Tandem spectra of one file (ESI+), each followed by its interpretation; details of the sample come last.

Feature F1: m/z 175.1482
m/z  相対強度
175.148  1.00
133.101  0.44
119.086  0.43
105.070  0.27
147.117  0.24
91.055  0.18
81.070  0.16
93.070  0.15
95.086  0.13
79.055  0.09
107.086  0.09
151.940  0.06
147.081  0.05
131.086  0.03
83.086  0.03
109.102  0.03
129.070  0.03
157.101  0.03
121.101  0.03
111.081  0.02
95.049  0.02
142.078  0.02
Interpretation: Composition C13H19+; not identified further. Possibly formed in the source. Estimated probability 1.00. Retention 8.1 min.
Assigned peaks: m/z 175.148 C13H19+ precursor; m/z 147.117 C11H15+ (loss of C2H4); m/z 133.101 C10H13+ (loss of C3H6); m/z 131.086 C10H11+ (loss of C3H8); m/z 121.101 C9H13+ (loss of C4H6); m/z 119.086 C9H11+ (loss of C4H8); m/z 109.102 C8H13+ (loss of C5H6); m/z 107.086 C8H11+ (loss of C5H8); m/z 105.070 C8H9+ (loss of C5H10); m/z 95.086 C7H11+ (loss of C6H8); m/z 93.070 C7H9+ (loss of C6H10); m/z 91.055 C7H7+ (loss of C6H12); m/z 83.086 C6H11+ (loss of C7H8); m/z 81.070 C6H9+ (loss of C7H10); m/z 79.055 C6H7+ (loss of C7H12)

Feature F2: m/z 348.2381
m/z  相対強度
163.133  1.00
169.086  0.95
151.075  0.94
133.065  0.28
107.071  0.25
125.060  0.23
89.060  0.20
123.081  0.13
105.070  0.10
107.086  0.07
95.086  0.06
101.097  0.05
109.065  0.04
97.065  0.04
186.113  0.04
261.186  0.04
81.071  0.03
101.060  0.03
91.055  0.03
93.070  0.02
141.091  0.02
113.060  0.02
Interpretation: Composition C17H34NO6+; not identified further. Estimated probability 0.99. Retention 8.2 min.
Assigned peaks: m/z 169.086 C9H13O3+ (loss of C8H21NO3); m/z 163.133 C8H19O3+ (loss of C9H15NO3); m/z 151.075 C9H11O2+ (loss of C8H23NO4); m/z 133.065 C9H9O+; m/z 125.060 C7H9O2+; m/z 123.081 C8H11O+; m/z 109.065 C7H9O+; m/z 107.086 C8H11+; m/z 107.071 C4H11O3+; m/z 105.070 C8H9+; m/z 101.097 C6H13O+; m/z 97.065 C6H9O+; m/z 95.086 C7H11+; m/z 89.060 C4H9O2+

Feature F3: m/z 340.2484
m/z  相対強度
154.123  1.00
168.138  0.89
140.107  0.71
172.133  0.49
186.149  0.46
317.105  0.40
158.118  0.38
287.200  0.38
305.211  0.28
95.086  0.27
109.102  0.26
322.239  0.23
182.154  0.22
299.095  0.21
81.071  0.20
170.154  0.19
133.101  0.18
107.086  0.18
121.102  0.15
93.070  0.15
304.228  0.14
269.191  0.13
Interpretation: Composition C19H34NO4+; not identified further. Estimated probability 0.99. Retention 8.3 min.
Assigned peaks: m/z 322.239 C19H32NO3+ (loss of H2O); m/z 304.228 C19H30NO2+ (loss of 2 H2O); m/z 269.191 C19H25O+ (loss of H9NO3); m/z 186.149 C10H20NO2+ (loss of C9H14O2); m/z 182.154 C11H20NO+ (loss of C8H14O3); m/z 172.133 C9H18NO2+ (loss of C10H16O2); m/z 170.154 C10H20NO+ (loss of C9H14O3); m/z 168.138 C10H18NO+ (loss of C9H16O3); m/z 158.118 C8H16NO2+ (loss of C11H18O2); m/z 154.123 C9H16NO+ (loss of C10H18O3); m/z 133.101 C10H13+; m/z 121.102 C9H13+; m/z 109.102 C8H13+; m/z 107.086 C8H11+; m/z 95.086 C7H11+; m/z 93.070 C7H9+; m/z 81.071 C6H9+

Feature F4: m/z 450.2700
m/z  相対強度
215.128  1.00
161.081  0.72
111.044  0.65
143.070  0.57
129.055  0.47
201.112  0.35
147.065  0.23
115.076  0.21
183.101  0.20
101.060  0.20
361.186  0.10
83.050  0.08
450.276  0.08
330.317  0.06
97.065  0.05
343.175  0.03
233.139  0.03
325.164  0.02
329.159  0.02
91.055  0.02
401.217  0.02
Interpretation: Likely formula C21H36O9 ([M+NH4]+, ion C21H40NO9+). Estimated probability 0.98. Retention 8.4 min.
Assigned peaks: m/z 450.276 C21H40NO9+ precursor; m/z 361.186 C17H29O8+ (loss of C4H11NO); m/z 215.128 C11H19O4+; m/z 201.112 C10H17O4+; m/z 183.101 C10H15O3+; m/z 161.081 C7H13O4+; m/z 147.065 C6H11O4+; m/z 143.070 C7H11O3+; m/z 129.055 C6H9O3+; m/z 115.076 C6H11O2+; m/z 111.044 C6H7O2+; m/z 101.060 C5H9O2+; m/z 97.065 C6H9O+; m/z 83.050 C5H7O+

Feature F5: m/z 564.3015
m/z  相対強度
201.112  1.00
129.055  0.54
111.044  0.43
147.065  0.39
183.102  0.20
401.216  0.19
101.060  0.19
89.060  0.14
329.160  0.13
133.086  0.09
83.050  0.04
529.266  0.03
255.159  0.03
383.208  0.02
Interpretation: Likely formula C26H42O12 ([M+NH4]+, ion C26H46NO12+). Likely class: Carboxylic acids and derivatives. Estimated probability 0.98. Retention 8.5 min.
Candidates for C26H42O12 [M+NH4]+, with the chance of each: O=C(O)CCCCC(=O)OCCCCOC(=O)CCCCC(=O)OCCCCOC(=O)CCCCC(=O)O (in silico) (0.18); something else (0.82)
Assigned peaks: m/z 329.160 C16H25O7+; m/z 201.112 C10H17O4+; m/z 183.102 C10H15O3+; m/z 147.065 C6H11O4+; m/z 133.086 C6H13O3+; m/z 129.055 C6H9O3+; m/z 111.044 C6H7O2+; m/z 101.060 C5H9O2+; m/z 89.060 C4H9O2+; m/z 83.050 C5H7O+

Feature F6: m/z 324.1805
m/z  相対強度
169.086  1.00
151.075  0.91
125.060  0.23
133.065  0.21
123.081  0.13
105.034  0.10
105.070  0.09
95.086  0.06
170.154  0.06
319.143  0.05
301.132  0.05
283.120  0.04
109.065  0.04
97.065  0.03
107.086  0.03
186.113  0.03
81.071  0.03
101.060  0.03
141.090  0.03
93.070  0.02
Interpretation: Likely formula C17H22O5 ([M+NH4]+, ion C17H26NO5+). Estimated probability 0.92. Retention 8.6 min.
Assigned peaks: m/z 170.154 C10H20NO+ (loss of C7H6O4); m/z 169.086 C9H13O3+ (loss of C8H13NO2); m/z 151.075 C9H11O2+ (loss of C8H15NO3); m/z 133.065 C9H9O+ (loss of C8H17NO4); m/z 125.060 C7H9O2+ (loss of C10H17NO3); m/z 123.081 C8H11O+; m/z 105.070 C8H9+; m/z 105.034 C7H5O+; m/z 95.086 C7H11+

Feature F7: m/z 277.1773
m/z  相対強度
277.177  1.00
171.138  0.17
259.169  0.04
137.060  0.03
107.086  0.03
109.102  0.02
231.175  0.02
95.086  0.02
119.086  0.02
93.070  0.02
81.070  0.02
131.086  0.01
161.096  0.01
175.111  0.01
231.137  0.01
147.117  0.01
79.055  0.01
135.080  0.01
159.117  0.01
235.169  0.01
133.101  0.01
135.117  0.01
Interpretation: Composition C15H26NaO3+; not identified further. This ion alone may not settle the call. Estimated probability 0.96. Retention 8.6 min.
Assigned peaks: m/z 277.177 C15H26NaO3+ precursor; m/z 259.169 C15H24NaO2+ (loss of H2O); m/z 235.169 C15H23O2+ (loss of H3NaO); m/z 171.138 C10H19O2+ (loss of C5H7NaO); m/z 159.117 C12H15+ (loss of C3H11NaO3); m/z 147.117 C11H15+ (loss of C4H11NaO3); m/z 137.060 C8H9O2+ (loss of C7H17NaO); m/z 135.117 C10H15+ (loss of C5H11NaO3); m/z 135.080 C9H11O+ (loss of C6H15NaO2); m/z 133.101 C10H13+ (loss of C5H13NaO3); m/z 131.086 C10H11+ (loss of C5H15NaO3); m/z 119.086 C9H11+ (loss of C6H15NaO3); m/z 109.102 C8H13+ (loss of C7H13NaO3); m/z 107.086 C8H11+ (loss of C7H15NaO3); m/z 95.086 C7H11+ (loss of C8H15NaO3); m/z 93.070 C7H9+ (loss of C8H17NaO3); m/z 81.070 C6H9+ (loss of C9H17NaO3); m/z 79.055 C6H7+ (loss of C9H19NaO3)

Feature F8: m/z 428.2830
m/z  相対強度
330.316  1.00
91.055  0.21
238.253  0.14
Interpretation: No annotation. Retention 8.7 min.

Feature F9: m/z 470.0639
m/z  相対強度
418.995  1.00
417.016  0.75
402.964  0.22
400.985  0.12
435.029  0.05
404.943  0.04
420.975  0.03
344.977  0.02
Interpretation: No annotation. Retention 8.8 min.

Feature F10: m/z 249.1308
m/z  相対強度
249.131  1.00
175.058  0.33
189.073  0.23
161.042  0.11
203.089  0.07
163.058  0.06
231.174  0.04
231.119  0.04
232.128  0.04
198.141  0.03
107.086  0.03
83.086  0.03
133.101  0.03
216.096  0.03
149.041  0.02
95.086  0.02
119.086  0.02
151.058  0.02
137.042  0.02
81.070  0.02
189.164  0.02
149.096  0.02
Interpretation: Composition C15H21OS+; not identified further. Estimated probability 0.91. Retention 8.9 min.
Assigned peaks: m/z 249.131 C15H21OS+ precursor; m/z 232.128 C15H20S+•; m/z 203.089 C13H15S+ (loss of C2H6O); m/z 189.164 C14H21+ (loss of COS); m/z 189.073 C12H13S+ (loss of C3H8O); m/z 175.058 C11H11S+ (loss of C4H10O); m/z 163.058 C10H11S+ (loss of C5H10O); m/z 161.042 C10H9S+ (loss of C5H12O); m/z 151.058 C9H11S+ (loss of C6H10O); m/z 149.096 C10H13O+ (loss of C5H8S); m/z 137.042 C8H9S+ (loss of C7H12O); m/z 133.101 C10H13+ (loss of C5H8OS); m/z 119.086 C9H11+ (loss of C6H10OS); m/z 107.086 C8H11+ (loss of C7H10OS); m/z 95.086 C7H11+ (loss of C8H10OS); m/z 83.086 C6H11+ (loss of C9H10OS); m/z 81.070 C6H9+ (loss of C9H12OS)

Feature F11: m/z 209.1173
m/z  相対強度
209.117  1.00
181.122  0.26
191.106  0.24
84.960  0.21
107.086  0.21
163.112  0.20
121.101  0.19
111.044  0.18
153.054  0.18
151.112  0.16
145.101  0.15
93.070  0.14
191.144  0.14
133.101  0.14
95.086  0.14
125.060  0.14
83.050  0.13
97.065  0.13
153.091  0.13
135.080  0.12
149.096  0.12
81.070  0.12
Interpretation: Composition C12H17O3+; not identified further. Estimated probability 0.99. Retention 8.9 min.
Assigned peaks: m/z 209.117 C12H17O3+ precursor; m/z 191.106 C12H15O2+ (loss of H2O); m/z 181.122 C11H17O2+ (loss of CO); m/z 163.112 C11H15O+ (loss of CH2O2); m/z 153.091 C9H13O2+ (loss of C3H4O); m/z 153.054 C8H9O3+ (loss of C4H8); m/z 151.112 C10H15O+ (loss of C2H2O2); m/z 149.096 C10H13O+ (loss of C2H4O2); m/z 145.101 C11H13+ (loss of CH2O2 + H2O); m/z 135.080 C9H11O+ (loss of C3H6O2); m/z 133.101 C10H13+ (loss of C2H4O3); m/z 125.060 C7H9O2+ (loss of C5H8O); m/z 121.101 C9H13+ (loss of C3H4O3); m/z 111.044 C6H7O2+ (loss of C6H10O); m/z 107.086 C8H11+ (loss of C4H6O3); m/z 97.065 C6H9O+ (loss of C6H8O2); m/z 95.086 C7H11+ (loss of C5H6O3); m/z 93.070 C7H9+ (loss of C5H8O3); m/z 83.050 C5H7O+ (loss of C7H10O2); m/z 81.070 C6H9+ (loss of C6H8O3)

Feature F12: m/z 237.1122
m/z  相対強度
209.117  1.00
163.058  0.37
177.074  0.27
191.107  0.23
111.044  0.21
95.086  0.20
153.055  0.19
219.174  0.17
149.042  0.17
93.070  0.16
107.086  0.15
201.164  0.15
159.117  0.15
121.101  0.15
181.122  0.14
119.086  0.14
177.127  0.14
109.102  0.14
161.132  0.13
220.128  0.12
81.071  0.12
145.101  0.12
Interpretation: Composition C13H17O4+; not identified further. Estimated probability 0.99. Retention 8.9 min.
Candidates for C13H16O4 [M+H]+, with the chance of each: CC1(C)CC(=O)C2=C(C1)OC1OC(=O)CC21C (0.11); CC1(C)CC(=O)C2=C(C1)OC1(CCC(=O)O1)C2 (0.06); something else (0.83)
Assigned peaks: m/z 209.117 C12H17O3+ (loss of CO); m/z 191.107 C12H15O2+ (loss of CH2O2); m/z 181.122 C11H17O2+ (loss of C2O2); m/z 159.117 C12H15+ (loss of CH2O4); m/z 153.055 C8H9O3+ (loss of C5H8O); m/z 145.101 C11H13+ (loss of C2H4O4); m/z 121.101 C9H13+ (loss of C4H4O4); m/z 119.086 C9H11+ (loss of C4H6O4); m/z 111.044 C6H7O2+ (loss of C7H10O2); m/z 109.102 C8H13+ (loss of C5H4O4); m/z 107.086 C8H11+ (loss of C5H6O4); m/z 95.086 C7H11+ (loss of C6H6O4); m/z 93.070 C7H9+ (loss of C6H8O4); m/z 81.071 C6H9+ (loss of C7H8O4)

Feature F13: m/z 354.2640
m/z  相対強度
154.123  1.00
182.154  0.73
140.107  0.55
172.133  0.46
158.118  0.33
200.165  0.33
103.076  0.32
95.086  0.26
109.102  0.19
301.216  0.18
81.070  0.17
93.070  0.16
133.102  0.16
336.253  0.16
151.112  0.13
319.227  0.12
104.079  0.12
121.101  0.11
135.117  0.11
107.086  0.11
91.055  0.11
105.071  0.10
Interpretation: Composition C20H36NO4+; not identified further. Estimated probability 1.00. Retention 9.0 min.
Assigned peaks: m/z 200.165 C11H22NO2+ (loss of C9H14O2); m/z 182.154 C11H20NO+ (loss of C9H16O3); m/z 172.133 C9H18NO2+ (loss of C11H18O2); m/z 158.118 C8H16NO2+ (loss of C12H20O2); m/z 154.123 C9H16NO+; m/z 151.112 C10H15O+; m/z 140.107 C8H14NO+; m/z 135.117 C10H15+; m/z 133.102 C10H13+; m/z 121.101 C9H13+; m/z 109.102 C8H13+; m/z 107.086 C8H11+; m/z 105.071 C8H9+; m/z 103.076 C5H11O2+; m/z 95.086 C7H11+; m/z 93.070 C7H9+; m/z 91.055 C7H7+; m/z 81.070 C6H9+

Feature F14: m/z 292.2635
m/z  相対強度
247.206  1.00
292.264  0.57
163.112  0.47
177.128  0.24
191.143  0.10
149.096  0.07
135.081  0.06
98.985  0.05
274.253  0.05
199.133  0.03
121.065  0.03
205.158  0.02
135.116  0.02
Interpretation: Composition C19H34NO+; not identified further. Likely class: Benzene and substituted derivatives. Estimated probability 1.00. Retention 9.1 min.
Assigned peaks: m/z 292.264 C19H34NO+ precursor; m/z 247.206 C17H27O+ (loss of C2H7N); m/z 191.143 C13H19O+ (loss of C6H15N); m/z 177.128 C12H17O+ (loss of C7H17N); m/z 163.112 C11H15O+ (loss of C8H19N); m/z 149.096 C10H13O+ (loss of C9H21N); m/z 135.081 C9H11O+ (loss of C10H23N)

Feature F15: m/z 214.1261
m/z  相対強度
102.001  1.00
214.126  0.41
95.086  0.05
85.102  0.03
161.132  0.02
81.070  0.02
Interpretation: C11H19NOS, seen as [M+H]+; assigned to Octhilinone, CCCCCCCCn1sccc1=O. Estimated probability 0.94. Retention 9.2 min.
Candidates for C11H19NOS [M+H]+, with the chance of each: Octhilinone, CCCCCCCCn1sccc1=O (0.94); something else (0.06)
Assigned peaks: m/z 214.126 C11H20NOS+ precursor; m/z 102.001 C3H4NOS+ (loss of C8H16); m/z 95.086 C7H11+ (loss of C4H9NOS)

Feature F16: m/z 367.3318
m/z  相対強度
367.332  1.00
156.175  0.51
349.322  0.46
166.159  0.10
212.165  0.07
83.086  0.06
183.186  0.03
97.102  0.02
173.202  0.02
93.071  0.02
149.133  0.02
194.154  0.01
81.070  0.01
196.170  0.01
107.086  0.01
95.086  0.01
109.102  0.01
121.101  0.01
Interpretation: Composition C22H43N2O2+; not identified further. Estimated probability 0.99. Retention 9.3 min.
Assigned peaks: m/z 367.332 C22H43N2O2+ precursor; m/z 349.322 C22H41N2O+ (loss of H2O); m/z 212.165 C12H22NO2+ (loss of C10H21N); m/z 183.186 C11H23N2+ (loss of C11H20O2); m/z 173.202 C10H25N2+ (loss of C12H18O2); m/z 166.159 C11H20N+; m/z 156.175 C10H22N+; m/z 97.102 C7H13+; m/z 83.086 C6H11+

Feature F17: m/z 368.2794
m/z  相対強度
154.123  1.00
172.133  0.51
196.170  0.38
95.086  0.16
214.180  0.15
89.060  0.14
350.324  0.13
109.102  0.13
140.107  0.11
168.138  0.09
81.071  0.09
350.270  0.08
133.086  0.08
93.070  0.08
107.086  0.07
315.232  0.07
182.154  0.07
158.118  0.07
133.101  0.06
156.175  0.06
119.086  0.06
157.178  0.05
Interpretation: Composition C21H38NO4+; not identified further. Estimated probability 0.99. Retention 9.4 min.
Assigned peaks: m/z 350.270 C21H36NO3+ (loss of H2O); m/z 214.180 C12H24NO2+ (loss of C9H14O2); m/z 196.170 C12H22NO+ (loss of C9H16O3); m/z 182.154 C11H20NO+ (loss of C10H18O3); m/z 172.133 C9H18NO2+ (loss of C12H20O2); m/z 168.138 C10H18NO+; m/z 158.118 C8H16NO2+; m/z 156.175 C10H22N+; m/z 154.123 C9H16NO+; m/z 140.107 C8H14NO+; m/z 133.101 C10H13+; m/z 119.086 C9H11+; m/z 109.102 C8H13+; m/z 107.086 C8H11+; m/z 95.086 C7H11+; m/z 93.070 C7H9+; m/z 81.071 C6H9+

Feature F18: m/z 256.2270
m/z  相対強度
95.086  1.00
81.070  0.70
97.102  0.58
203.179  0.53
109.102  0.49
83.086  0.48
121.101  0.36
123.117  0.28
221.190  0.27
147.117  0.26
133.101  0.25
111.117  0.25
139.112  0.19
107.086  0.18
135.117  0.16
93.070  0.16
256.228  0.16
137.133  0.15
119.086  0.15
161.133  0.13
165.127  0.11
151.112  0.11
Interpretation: Composition C15H30NO2+; not identified further. Estimated probability 0.99. Retention 9.5 min.
Assigned peaks: m/z 256.228 C15H30NO2+ precursor; m/z 221.190 C15H25O+ (loss of H2O + NH3); m/z 203.179 C15H23+ (loss of 2 H2O + NH3); m/z 161.133 C12H17+ (loss of C3H13NO2); m/z 139.112 C9H15O+ (loss of C6H15NO); m/z 137.133 C10H17+ (loss of C5H13NO2); m/z 135.117 C10H15+ (loss of C5H15NO2); m/z 133.101 C10H13+ (loss of C5H17NO2); m/z 123.117 C9H15+ (loss of C6H15NO2); m/z 121.101 C9H13+ (loss of C6H17NO2); m/z 119.086 C9H11+ (loss of C6H19NO2); m/z 111.117 C8H15+ (loss of C7H15NO2); m/z 109.102 C8H13+ (loss of C7H17NO2); m/z 107.086 C8H11+ (loss of C7H19NO2); m/z 97.102 C7H13+ (loss of C8H17NO2); m/z 95.086 C7H11+ (loss of C8H19NO2); m/z 93.070 C7H9+ (loss of C8H21NO2); m/z 83.086 C6H11+ (loss of C9H19NO2); m/z 81.070 C6H9+ (loss of C9H21NO2)

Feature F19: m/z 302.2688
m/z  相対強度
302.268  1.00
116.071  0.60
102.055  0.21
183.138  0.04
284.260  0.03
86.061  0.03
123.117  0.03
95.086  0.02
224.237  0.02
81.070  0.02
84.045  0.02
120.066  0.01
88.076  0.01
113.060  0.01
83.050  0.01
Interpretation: No confident match or formula. Retention 9.5 min.

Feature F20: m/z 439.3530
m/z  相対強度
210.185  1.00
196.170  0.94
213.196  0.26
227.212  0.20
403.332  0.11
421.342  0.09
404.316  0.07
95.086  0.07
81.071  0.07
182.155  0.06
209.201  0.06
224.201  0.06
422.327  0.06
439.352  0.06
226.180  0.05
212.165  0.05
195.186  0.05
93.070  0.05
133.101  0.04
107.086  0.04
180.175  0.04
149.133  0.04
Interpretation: Composition C25H47N2O4+; not identified further. Estimated probability 0.94. Retention 9.6 min.
Assigned peaks: m/z 439.352 C25H47N2O4+ precursor; m/z 422.327 C25H44NO4+ (loss of NH3); m/z 404.316 C25H42NO3+ (loss of H2O + NH3); m/z 403.332 C25H43N2O2+ (loss of 2 H2O); m/z 227.212 C13H27N2O+; m/z 226.180 C13H24NO2+; m/z 224.201 C14H26NO+; m/z 213.196 C12H25N2O+; m/z 212.165 C12H22NO2+; m/z 210.185 C13H24NO+; m/z 209.201 C13H25N2+; m/z 196.170 C12H22NO+; m/z 195.186 C12H23N2+; m/z 182.155 C11H20NO+; m/z 95.086 C7H11+; m/z 93.070 C7H9+; m/z 81.071 C6H9+

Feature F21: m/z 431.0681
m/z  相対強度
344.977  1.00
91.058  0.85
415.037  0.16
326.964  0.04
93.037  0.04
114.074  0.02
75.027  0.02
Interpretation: Not annotated. Retention 9.6 min.

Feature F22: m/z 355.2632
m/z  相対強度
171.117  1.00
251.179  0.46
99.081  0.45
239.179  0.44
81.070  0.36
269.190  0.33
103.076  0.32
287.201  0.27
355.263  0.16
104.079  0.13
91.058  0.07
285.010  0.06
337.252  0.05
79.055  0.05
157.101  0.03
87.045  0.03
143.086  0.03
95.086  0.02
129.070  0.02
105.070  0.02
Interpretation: Composition C24H35O2+; not identified further. Estimated probability 1.00. Retention 9.7 min.
Assigned peaks: m/z 355.263 C24H35O2+ precursor; m/z 251.179 C19H23+ (loss of C5H12O2); m/z 239.179 C18H23+ (loss of C6H12O2); m/z 171.117 C13H15+ (loss of C11H20O2); m/z 103.076 C5H11O2+; m/z 99.081 C6H11O+; m/z 81.070 C6H9+; m/z 79.055 C6H7+

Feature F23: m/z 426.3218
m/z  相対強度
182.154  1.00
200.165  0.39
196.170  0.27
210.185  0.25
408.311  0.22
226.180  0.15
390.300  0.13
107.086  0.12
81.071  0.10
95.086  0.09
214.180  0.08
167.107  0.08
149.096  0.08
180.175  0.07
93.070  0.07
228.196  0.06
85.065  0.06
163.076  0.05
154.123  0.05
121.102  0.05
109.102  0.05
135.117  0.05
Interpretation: Likely formula C24H43NO5 ([M+H]+, ion C24H44NO5+). Estimated probability 0.85. Retention 9.7 min.
Assigned peaks: m/z 408.311 C24H42NO4+ (loss of H2O); m/z 228.196 C13H26NO2+ (loss of C11H18O3); m/z 226.180 C13H24NO2+; m/z 214.180 C12H24NO2+; m/z 210.185 C13H24NO+; m/z 200.165 C11H22NO2+; m/z 196.170 C12H22NO+; m/z 182.154 C11H20NO+; m/z 180.175 C12H22N+; m/z 167.107 C10H15O2+; m/z 163.076 C10H11O2+; m/z 154.123 C9H16NO+; m/z 149.096 C10H13O+; m/z 135.117 C10H15+; m/z 121.102 C9H13+; m/z 109.102 C8H13+; m/z 107.086 C8H11+; m/z 95.086 C7H11+; m/z 93.070 C7H9+; m/z 85.065 C5H9O+; m/z 81.071 C6H9+

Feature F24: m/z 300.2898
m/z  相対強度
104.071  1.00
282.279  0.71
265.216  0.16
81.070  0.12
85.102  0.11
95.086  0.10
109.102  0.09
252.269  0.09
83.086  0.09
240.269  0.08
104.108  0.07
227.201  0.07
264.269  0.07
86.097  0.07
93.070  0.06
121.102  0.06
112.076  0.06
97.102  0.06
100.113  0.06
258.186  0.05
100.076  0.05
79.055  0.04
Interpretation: Likely formula C18H37NO2 ([M+H]+, ion C18H38NO2+). Estimated probability 0.73. Retention 9.8 min.
Assigned peaks: m/z 282.279 C18H36NO+ (loss of H2O); m/z 264.269 C18H34N+ (loss of 2 H2O); m/z 252.269 C17H34N+ (loss of CH4O2); m/z 240.269 C16H34N+ (loss of C2H4O2); m/z 227.201 C14H27O2+ (loss of C4H11N); m/z 121.102 C9H13+ (loss of C9H25NO2); m/z 112.076 C6H10NO+ (loss of C12H28O); m/z 109.102 C8H13+ (loss of C10H25NO2); m/z 104.108 C5H14NO+ (loss of C13H24O); m/z 104.071 C4H10NO2+ (loss of C14H28); m/z 100.113 C6H14N+; m/z 100.076 C5H10NO+; m/z 97.102 C7H13+; m/z 95.086 C7H11+; m/z 93.070 C7H9+; m/z 86.097 C5H12N+; m/z 85.102 C6H13+; m/z 83.086 C6H11+; m/z 81.070 C6H9+; m/z 79.055 C6H7+

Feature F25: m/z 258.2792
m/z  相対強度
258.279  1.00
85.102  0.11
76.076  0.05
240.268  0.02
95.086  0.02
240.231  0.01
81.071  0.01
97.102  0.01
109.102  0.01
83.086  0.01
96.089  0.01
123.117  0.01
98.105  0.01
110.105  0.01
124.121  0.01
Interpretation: Likely formula C16H35NO ([M+H]+, ion C16H36NO+). Estimated probability 0.74. Retention 9.9 min.
Candidates for C16H35NO [M+H]+, with the chance of each: CCCCCCCCCCCC(C)NCCCO (in silico) (0.12); CCCCCCCCCCCC(C)NCC(C)O (in silico) (0.06); something else (0.82)
Assigned peaks: m/z 258.279 C16H36NO+ precursor; m/z 123.117 C9H15+ (loss of C7H21NO); m/z 109.102 C8H13+ (loss of C8H23NO); m/z 97.102 C7H13+ (loss of C9H23NO); m/z 95.086 C7H11+ (loss of C9H25NO); m/z 85.102 C6H13+ (loss of C10H23NO); m/z 83.086 C6H11+ (loss of C10H25NO); m/z 81.071 C6H9+ (loss of C10H27NO); m/z 76.076 C3H10NO+ (loss of C13H26)

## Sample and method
Instrument: Q Exactive
Sample: run type: blank
Study: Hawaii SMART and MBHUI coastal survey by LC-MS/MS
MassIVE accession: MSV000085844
